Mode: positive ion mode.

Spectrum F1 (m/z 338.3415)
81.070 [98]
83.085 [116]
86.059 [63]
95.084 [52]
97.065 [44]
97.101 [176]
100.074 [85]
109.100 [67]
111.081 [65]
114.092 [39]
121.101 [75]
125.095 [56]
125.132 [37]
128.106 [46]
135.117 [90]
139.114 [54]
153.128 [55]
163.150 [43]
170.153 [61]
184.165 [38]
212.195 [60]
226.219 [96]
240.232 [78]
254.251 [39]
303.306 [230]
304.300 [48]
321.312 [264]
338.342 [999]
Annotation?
Ion C22H44NO+, likely [M+H]+ of C22H43NO; structure open. Class: Fatty Acyls. (p = 0.96). Elutes at 7.8 min.
Fragment ions: 81.070 = C6H9+; 83.085 = C6H11+; 86.059 = C4H8NO+; 95.084 = C7H11+; 97.065 = C6H9O+; 97.101 = C7H13+; 100.074 = C5H10NO+; 109.100 = C8H13+; 111.081 = C7H11O+; 114.092 = C6H12NO+; 121.101 = C9H13+; 125.095 = C8H13O+; 125.132 = C9H17+; 128.106 = C7H14NO+; 135.117 = C10H15+; 153.128 = C10H17O+ (C12H27N lost); 170.153 = C10H20NO+ (C12H24 lost); 240.232 = C15H30NO+ (C7H14 lost); 303.306 = C22H39+ (H2O + NH3 lost); 304.300 = C21H38N+ (CH6O lost); 321.312 = C22H41O+ (NH3 lost); 338.342 = C22H44NO+ (precursor)

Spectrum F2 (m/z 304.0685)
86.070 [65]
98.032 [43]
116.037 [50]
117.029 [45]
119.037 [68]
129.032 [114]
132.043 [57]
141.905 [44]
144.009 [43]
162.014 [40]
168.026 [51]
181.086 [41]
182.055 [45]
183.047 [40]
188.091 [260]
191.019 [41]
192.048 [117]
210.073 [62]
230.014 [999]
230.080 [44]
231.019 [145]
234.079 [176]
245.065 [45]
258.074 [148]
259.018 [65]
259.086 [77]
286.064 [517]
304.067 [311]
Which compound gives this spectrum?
No annotation. Elutes at 3.1 min.

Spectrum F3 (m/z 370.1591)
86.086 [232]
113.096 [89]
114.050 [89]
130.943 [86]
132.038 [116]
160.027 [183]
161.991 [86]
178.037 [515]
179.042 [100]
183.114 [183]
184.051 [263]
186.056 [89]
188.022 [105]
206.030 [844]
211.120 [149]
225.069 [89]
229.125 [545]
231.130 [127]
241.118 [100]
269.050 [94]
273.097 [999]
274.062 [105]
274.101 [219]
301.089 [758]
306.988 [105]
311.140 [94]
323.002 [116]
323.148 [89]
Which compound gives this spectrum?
Not annotated. Elutes at 3.4 min.

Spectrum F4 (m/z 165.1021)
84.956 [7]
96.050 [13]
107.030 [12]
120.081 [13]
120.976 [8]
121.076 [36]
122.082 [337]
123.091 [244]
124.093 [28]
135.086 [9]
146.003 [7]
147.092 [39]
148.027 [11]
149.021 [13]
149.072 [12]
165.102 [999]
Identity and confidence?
Ion C9H13N2O+, likely [M+H]+ of C9H12N2O; structure open. Class: Diazines. (p = 0.99). Elutes at 2.0 min.
Fragment ions: 121.076 = C7H9N2+ (C2H4O lost); 123.091 = C7H11N2+ (C2H2O lost); 147.092 = C9H11N2+ (H2O lost); 165.102 = C9H13N2O+ (precursor)

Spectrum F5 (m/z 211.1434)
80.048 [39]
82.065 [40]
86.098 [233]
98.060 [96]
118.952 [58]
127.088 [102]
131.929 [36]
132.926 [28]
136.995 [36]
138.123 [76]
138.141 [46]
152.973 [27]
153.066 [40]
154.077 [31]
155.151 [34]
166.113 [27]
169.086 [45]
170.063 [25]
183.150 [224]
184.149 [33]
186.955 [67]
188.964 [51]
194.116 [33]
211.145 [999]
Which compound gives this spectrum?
Composition C11H19N2O2+; not identified further. Class: Carboxylic acids and derivatives. (p = 0.96). Elutes at 4.5 min.
Ranked candidates for C11H18N2O2 [M+H]+: 39% Cyclo(proline-leucine), CC(C)CC1NC(=O)C2CCCN2C1=O; 61% none of these
Fragment ions: 80.048 = C5H6N+ (C6H13NO2 lost); 82.065 = C5H8N+ (C6H11NO2 lost); 86.098 = C5H12N+ (C6H7NO2 lost); 98.060 = C5H8NO+ (C6H11NO lost); 153.066 = C7H9N2O2+ (C4H10 lost); 183.150 = C10H19N2O+ (CO lost); 194.116 = C11H16NO2+ (NH3 lost); 211.145 = C11H19N2O2+ (precursor)

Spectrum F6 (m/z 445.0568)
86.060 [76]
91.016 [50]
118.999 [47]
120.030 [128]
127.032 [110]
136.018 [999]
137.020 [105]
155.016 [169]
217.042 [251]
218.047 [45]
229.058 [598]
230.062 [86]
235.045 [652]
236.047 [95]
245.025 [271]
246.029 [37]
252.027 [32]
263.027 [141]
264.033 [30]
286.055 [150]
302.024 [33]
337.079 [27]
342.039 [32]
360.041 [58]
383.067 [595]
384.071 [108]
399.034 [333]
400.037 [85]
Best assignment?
No annotation. Elutes at 2.8 min.

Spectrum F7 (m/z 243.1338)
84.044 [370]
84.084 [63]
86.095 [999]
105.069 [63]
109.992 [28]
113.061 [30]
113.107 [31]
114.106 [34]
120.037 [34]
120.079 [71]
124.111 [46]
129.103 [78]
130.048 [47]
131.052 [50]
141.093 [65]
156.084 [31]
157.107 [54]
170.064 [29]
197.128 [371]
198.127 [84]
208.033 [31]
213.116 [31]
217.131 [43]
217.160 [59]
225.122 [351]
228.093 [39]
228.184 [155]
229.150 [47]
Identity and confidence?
Ion C11H19N2O4+, likely [M+H]+ of C11H18N2O4; structure open. Class: Carboxylic acids and derivatives. (p = 0.93). Elutes at 2.1 min.
Ranked candidates for C11H18N2O4 [M+H]+: 38% CC(C)CC1NC(=O)C(CCC(=O)O)NC1=O; 6% Pyroglutamylleucine, CC(C)CC(NC(=O)C1CCC(=O)N1)C(=O)O; 6% 3-(5-butan-2-yl-3,6-dioxopiperazin-2-yl)propanoic acid, CCC(C)C1NC(=O)C(CCC(=O)O)NC1=O; 50% none of these
Fragment ions: 84.044 = C4H6NO+ (C7H13NO3 lost); 86.095 = C5H12N+ (C6H7NO4 lost); 105.069 = C8H9+ (C3H10N2O4 lost); 120.079 = C8H10N+ (C3H9NO4 lost); 124.111 = C8H14N+ (C3H5NO4 lost); 129.103 = C6H13N2O+ (C5H6O3 lost); 130.048 = C5H8NO3+ (C6H11NO lost); 197.128 = C10H17N2O2+ (CH2O2 lost); 225.122 = C11H17N2O3+ (H2O lost)

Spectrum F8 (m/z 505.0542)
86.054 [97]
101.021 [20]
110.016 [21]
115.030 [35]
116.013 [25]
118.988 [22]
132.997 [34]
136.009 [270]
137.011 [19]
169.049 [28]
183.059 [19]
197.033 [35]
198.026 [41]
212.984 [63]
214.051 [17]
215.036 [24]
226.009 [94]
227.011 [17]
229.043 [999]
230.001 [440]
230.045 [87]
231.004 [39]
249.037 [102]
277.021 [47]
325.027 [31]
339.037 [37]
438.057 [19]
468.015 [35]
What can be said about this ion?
Unknown. Elutes at 2.6 min.

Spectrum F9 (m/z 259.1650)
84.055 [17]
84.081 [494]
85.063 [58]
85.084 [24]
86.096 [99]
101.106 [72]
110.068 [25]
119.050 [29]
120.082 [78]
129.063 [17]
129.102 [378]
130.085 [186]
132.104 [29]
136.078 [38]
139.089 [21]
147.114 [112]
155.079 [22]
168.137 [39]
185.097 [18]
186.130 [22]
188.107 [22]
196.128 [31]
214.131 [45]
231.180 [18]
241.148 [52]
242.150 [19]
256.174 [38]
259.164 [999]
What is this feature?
Ion C12H23N2O4+, likely [M+H]+ of C12H22N2O4; structure open. Class: Carboxylic acids and derivatives. (p = 0.94). Elutes at 1.9 min.
Fragment ions: 84.081 = C5H10N+ (C7H13NO4 lost); 86.096 = C5H12N+ (C7H11NO4 lost); 101.106 = C5H13N2+ (C7H10O4 lost); 129.102 = C6H13N2O+ (C6H10O3 lost); 130.085 = C6H12NO2+ (C6H11NO2 lost); 147.114 = C6H15N2O2+ (C6H8O2 lost); 168.137 = C10H18NO+ (C2H5NO3 lost); 188.107 = C12H14NO+ (H9NO3 lost); 259.164 = C12H23N2O4+ (precursor)

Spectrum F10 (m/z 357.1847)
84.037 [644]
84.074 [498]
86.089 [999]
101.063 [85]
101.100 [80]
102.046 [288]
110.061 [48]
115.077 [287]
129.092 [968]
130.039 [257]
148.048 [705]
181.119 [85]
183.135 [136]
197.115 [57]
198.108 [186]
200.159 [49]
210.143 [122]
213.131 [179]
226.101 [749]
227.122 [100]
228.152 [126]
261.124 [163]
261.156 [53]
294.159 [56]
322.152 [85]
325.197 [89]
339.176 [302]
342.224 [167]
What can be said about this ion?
Unassigned. Elutes at 2.3 min.

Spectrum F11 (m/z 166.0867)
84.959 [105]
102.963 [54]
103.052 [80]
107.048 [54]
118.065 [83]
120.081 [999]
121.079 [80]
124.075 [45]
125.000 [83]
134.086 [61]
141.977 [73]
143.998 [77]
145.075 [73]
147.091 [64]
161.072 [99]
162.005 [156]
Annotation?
Composition C9H12NO2+; not identified further. (p = 1.00). Elutes at 3.9 min.
Ranked candidates: 29% Cinnamic acid, O=C(O)C=Cc1ccccc1 as [M+NH4]+; 3% Phenylalanine, NC(Cc1ccccc1)C(=O)O as [M+H]+; 68% none of these
Fragment ions: 107.048 = C7H7O+ (C2H5NO lost); 118.065 = C8H8N+ (CH4O2 lost); 120.081 = C8H10N+ (CH2O2 lost); 124.075 = C7H10NO+ (C2H2O lost)

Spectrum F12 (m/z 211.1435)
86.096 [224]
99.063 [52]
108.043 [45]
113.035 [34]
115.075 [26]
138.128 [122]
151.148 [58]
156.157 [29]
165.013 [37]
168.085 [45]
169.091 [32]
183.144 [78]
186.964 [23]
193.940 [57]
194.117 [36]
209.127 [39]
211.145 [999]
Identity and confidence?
Composition C11H19N2O2+; not identified further. Class: Carboxylic acids and derivatives. (p = 0.92). Elutes at 5.8 min.
Ranked candidates for C11H18N2O2 [M+H]+: 13% Cyclo(proline-leucine), CC(C)CC1NC(=O)C2CCCN2C1=O; 87% none of these
Fragment ions: 86.096 = C5H12N+ (C6H7NO2 lost); 108.043 = C6H6NO+ (C5H13NO lost); 113.035 = C4H5N2O2+ (C7H14 lost); 115.075 = C6H11O2+ (C5H8N2 lost); 138.128 = C9H16N+ (C2H3NO2 lost); 194.117 = C11H16NO2+ (NH3 lost); 211.145 = C11H19N2O2+ (precursor)

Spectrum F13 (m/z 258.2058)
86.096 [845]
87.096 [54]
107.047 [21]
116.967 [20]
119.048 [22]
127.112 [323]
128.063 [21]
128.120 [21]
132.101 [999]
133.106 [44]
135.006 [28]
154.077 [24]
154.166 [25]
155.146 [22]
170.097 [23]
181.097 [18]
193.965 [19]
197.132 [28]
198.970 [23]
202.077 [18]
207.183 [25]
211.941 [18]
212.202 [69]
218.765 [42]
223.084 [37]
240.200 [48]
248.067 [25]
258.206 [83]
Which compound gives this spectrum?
Ion C14H28NO3+, likely [M+H]+ of C14H27NO3; structure open. Class: Carboxylic acids and derivatives. (p = 0.98). Elutes at 3.8 min.
Ranked candidates for C14H27NO3 [M+H]+: 14% Leu-C8:0, CCCCCCCC(=O)NC(CC(C)C)C(=O)O; 6% 3-methyl-2-(octanoylamino)pentanoic acid, CCCCCCCC(=O)NC(C(=O)O)C(C)CC (in silico); 80% none of these
Fragment ions: 86.096 = C5H12N+ (C9H16O3 lost); 127.112 = C8H15O+ (C6H13NO2 lost); 132.101 = C6H14NO2+ (C8H14O lost); 212.202 = C13H26NO+ (CH2O2 lost); 258.206 = C14H28NO3+ (precursor)

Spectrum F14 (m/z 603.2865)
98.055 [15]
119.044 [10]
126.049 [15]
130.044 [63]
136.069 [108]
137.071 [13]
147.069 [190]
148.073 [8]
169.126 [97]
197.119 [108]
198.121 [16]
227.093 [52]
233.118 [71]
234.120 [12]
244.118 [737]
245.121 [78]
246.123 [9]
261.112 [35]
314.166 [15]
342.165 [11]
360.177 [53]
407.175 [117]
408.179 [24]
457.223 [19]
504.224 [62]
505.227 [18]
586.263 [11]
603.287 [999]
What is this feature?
Not annotated. Elutes at 2.2 min.

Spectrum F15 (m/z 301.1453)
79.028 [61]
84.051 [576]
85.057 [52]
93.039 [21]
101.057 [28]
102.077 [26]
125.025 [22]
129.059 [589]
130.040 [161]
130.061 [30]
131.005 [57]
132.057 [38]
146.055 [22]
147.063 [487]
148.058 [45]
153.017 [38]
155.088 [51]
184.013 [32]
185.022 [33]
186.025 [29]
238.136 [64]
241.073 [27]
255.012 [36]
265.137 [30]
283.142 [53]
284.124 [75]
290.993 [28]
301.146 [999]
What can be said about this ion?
Unknown. Elutes at 3.0 min.

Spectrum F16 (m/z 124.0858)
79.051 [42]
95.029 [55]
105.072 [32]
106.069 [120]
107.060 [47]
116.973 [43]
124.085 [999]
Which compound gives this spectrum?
Unassigned. Elutes at 7.0 min.

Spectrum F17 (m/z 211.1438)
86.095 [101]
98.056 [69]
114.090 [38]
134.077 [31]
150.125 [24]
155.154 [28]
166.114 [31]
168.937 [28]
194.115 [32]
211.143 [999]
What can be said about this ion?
Composition C11H19N2O2+; not identified further. (p = 0.92). Elutes at 7.4 min.
Ranked candidates for C11H18N2O2 [M+H]+: 8% Cyclo(proline-leucine), CC(C)CC1NC(=O)C2CCCN2C1=O; 7% CCCCC1NC(=O)C2CCCN2C1=O; 85% none of these
Fragment ions: 86.095 = C5H12N+ (C6H7NO2 lost); 114.090 = C6H12NO+ (C5H7NO lost); 155.154 = C9H19N2+ (C2O2 lost); 194.115 = C11H16NO2+ (NH3 lost); 211.143 = C11H19N2O2+ (precursor)

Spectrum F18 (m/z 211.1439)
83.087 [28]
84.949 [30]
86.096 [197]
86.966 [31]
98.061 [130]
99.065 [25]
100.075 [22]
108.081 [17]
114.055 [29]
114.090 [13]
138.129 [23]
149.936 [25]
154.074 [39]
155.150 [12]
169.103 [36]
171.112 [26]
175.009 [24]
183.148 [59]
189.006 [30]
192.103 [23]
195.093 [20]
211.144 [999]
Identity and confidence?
Composition C11H19N2O2+; not identified further. Class: Carboxylic acids and derivatives. (p = 0.96). Elutes at 4.3 min.
Ranked candidates for C11H18N2O2 [M+H]+: 14% Cyclo(proline-leucine), CC(C)CC1NC(=O)C2CCCN2C1=O; 7% CCCCC1NC(=O)C2CCCN2C1=O; 79% none of these
Fragment ions: 86.096 = C5H12N+ (C6H7NO2 lost); 98.061 = C5H8NO+ (C6H11NO lost); 100.075 = C5H10NO+ (C6H9NO lost); 108.081 = C7H10N+ (C4H9NO2 lost); 114.055 = C5H8NO2+ (C6H11N lost); 114.090 = C6H12NO+ (C5H7NO lost); 138.129 = C9H16N+ (C2H3NO2 lost); 171.112 = C8H15N2O2+ (C3H4 lost); 183.148 = C10H19N2O+ (CO lost); 211.144 = C11H19N2O2+ (precursor)

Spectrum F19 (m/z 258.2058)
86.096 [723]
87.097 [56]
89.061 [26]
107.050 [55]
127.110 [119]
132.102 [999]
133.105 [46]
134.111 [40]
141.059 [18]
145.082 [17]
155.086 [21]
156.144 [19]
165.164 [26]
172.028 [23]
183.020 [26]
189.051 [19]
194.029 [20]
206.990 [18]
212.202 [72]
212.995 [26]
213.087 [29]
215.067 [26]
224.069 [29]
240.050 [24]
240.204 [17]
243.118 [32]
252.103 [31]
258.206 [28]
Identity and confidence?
Ion C14H28NO3+, likely [M+H]+ of C14H27NO3; structure open. Class: Carboxylic acids and derivatives. (p = 0.98). Elutes at 3.8 min.
Ranked candidates for C14H27NO3 [M+H]+: 14% Leu-C8:0, CCCCCCCC(=O)NC(CC(C)C)C(=O)O; 6% 3-methyl-2-(octanoylamino)pentanoic acid, CCCCCCCC(=O)NC(C(=O)O)C(C)CC (in silico); 80% none of these
Fragment ions: 86.096 = C5H12N+ (C9H16O3 lost); 107.050 = C7H7O+ (C7H21NO2 lost); 127.110 = C8H15O+ (C6H13NO2 lost); 132.102 = C6H14NO2+ (C8H14O lost); 212.202 = C13H26NO+ (CH2O2 lost); 258.206 = C14H28NO3+ (precursor)

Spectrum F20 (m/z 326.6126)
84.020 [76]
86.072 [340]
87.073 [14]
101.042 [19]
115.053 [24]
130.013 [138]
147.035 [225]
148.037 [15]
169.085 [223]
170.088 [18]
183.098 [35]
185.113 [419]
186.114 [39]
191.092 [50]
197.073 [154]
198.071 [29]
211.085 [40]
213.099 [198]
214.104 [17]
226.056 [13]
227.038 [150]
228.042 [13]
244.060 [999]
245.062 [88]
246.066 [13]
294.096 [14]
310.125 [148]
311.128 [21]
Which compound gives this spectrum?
Not annotated. Elutes at 2.4 min.

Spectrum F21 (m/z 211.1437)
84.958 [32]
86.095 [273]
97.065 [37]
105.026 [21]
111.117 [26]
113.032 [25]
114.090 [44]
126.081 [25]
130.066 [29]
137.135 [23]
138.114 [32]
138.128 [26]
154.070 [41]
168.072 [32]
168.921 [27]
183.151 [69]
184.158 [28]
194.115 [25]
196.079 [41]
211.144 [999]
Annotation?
Composition C11H19N2O2+; not identified further. (p = 0.93). Elutes at 4.3 min.
Ranked candidates for C11H18N2O2 [M+H]+: 19% Cyclo(proline-leucine), CC(C)CC1NC(=O)C2CCCN2C1=O; 12% CCCCC1NC(=O)C2CCCN2C1=O; 69% none of these
Fragment ions: 86.095 = C5H12N+ (C6H7NO2 lost); 97.065 = C6H9O+ (C5H10N2O lost); 111.117 = C8H15+ (C3H4N2O2 lost); 114.090 = C6H12NO+ (C5H7NO lost); 130.066 = C9H8N+ (C2H11NO2 lost); 138.128 = C9H16N+ (C2H3NO2 lost); 194.115 = C11H16NO2+ (NH3 lost); 211.144 = C11H19N2O2+ (precursor)

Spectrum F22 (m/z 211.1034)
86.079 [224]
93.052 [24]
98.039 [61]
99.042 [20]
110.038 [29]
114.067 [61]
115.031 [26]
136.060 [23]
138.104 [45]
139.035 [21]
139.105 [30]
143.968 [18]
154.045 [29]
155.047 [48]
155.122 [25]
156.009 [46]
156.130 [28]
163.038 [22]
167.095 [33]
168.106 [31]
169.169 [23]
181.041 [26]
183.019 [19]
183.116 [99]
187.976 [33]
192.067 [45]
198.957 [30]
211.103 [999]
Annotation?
No annotation. Elutes at 3.3 min.

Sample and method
Species named by the depositors: Escherichia coli
Mass spectrometer: maXis 4G
Preparation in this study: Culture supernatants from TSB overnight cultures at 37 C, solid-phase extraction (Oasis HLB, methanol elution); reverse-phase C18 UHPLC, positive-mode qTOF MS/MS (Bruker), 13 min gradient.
Material: culture supernatant
Medium: tryptic soy broth
Extract: solid-phase extraction, methanol eluate
Data set: AMG Bloom Attack
